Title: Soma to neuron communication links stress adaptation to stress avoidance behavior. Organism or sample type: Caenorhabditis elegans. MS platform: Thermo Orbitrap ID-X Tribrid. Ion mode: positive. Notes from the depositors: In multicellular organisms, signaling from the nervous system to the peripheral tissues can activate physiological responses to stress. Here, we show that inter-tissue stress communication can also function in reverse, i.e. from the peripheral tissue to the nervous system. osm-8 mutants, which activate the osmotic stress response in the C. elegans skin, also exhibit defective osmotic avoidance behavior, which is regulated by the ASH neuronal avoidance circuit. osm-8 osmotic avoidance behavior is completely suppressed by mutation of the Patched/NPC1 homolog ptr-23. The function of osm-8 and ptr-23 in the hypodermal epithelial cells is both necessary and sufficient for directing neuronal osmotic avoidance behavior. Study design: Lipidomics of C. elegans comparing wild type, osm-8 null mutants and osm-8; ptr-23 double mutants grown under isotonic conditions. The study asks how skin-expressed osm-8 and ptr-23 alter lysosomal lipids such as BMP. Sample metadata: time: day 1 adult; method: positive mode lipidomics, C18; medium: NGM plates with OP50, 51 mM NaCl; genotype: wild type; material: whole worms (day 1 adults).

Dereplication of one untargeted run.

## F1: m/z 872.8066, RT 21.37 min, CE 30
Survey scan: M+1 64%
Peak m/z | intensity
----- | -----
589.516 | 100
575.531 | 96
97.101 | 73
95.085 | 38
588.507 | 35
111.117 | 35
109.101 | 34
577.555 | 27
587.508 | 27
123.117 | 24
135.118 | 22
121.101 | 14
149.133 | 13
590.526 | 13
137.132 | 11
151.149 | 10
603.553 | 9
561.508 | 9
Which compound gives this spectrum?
C56H106NO5+; most likely C56H102O5 as [M+NH4]+. No structure assigned. Class: Glycerolipids.
Fragment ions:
- 590.526: C38H70O4+•
- 589.516: C38H69O4+
- 577.555: C38H73O3+
- 149.133: C11H17+
- 137.132: C10H17+
- 135.118: C10H15+
- 123.117: C9H15+
- 121.101: C9H13+
- 111.117: C8H15+
- 109.101: C8H13+
- 97.101: C7H13+
- 95.085: C7H11+

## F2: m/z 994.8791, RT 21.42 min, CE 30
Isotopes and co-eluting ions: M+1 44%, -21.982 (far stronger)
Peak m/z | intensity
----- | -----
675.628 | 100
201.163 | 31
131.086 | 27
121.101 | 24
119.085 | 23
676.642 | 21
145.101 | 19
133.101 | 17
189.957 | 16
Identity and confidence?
C64H116NO6+; most likely C64H112O6 as [M+NH4]+. No structure assigned. Class: Glycerolipids.
Fragment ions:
- 675.628: C44H83O4+
- 201.163: C15H21+
- 145.101: C11H13+
- 133.101: C10H13+
- 131.086: C10H11+
- 121.101: C9H13+
- 119.085: C9H11+

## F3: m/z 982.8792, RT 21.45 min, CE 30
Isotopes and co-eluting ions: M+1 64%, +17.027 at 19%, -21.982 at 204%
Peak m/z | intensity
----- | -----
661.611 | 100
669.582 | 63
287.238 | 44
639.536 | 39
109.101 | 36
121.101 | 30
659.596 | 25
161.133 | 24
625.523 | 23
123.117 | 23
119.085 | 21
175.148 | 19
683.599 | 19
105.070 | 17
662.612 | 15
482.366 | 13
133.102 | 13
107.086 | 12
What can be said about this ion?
C63H116NO6+; most likely C63H112O6 as [M+NH4]+. No structure assigned. Class: Glycerolipids.
Fragment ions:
- 669.582: C44H77O4+
- 661.611: C43H81O4+
- 659.596: C43H79O4+
- 175.148: C13H19+
- 161.133: C12H17+
- 133.102: C10H13+
- 123.117: C9H15+
- 121.101: C9H13+
- 119.085: C9H11+
- 109.101: C8H13+
- 107.086: C8H11+
- 105.070: C8H9+

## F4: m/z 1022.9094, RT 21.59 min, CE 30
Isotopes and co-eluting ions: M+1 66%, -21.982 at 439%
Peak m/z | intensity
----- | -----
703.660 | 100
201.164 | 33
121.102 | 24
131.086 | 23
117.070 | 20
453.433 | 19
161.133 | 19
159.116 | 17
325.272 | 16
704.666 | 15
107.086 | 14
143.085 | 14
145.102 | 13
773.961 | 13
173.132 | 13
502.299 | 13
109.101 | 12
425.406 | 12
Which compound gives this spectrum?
Ion formula probably C66H120NO6+.
Fragment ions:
- 703.660: C46H87O4+
- 453.433: C32H55N+•
- 325.272: C20H37O3+
- 201.164: C15H21+
- 173.132: C13H17+
- 161.133: C12H17+
- 159.116: C12H15+
- 145.102: C11H13+
- 143.085: C11H11+
- 131.086: C10H11+
- 121.102: C9H13+
- 117.070: C9H9+
- 109.101: C8H13+
- 107.086: C8H11+

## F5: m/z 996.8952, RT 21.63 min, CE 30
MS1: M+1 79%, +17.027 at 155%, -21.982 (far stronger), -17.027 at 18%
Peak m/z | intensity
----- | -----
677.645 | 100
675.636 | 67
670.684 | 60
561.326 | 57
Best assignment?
Ion formula C64H118NO6+; adduct and structure open. Class: Glycerolipids.
Fragment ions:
- 677.645: C44H85O4+
- 670.684: C46H88NO+
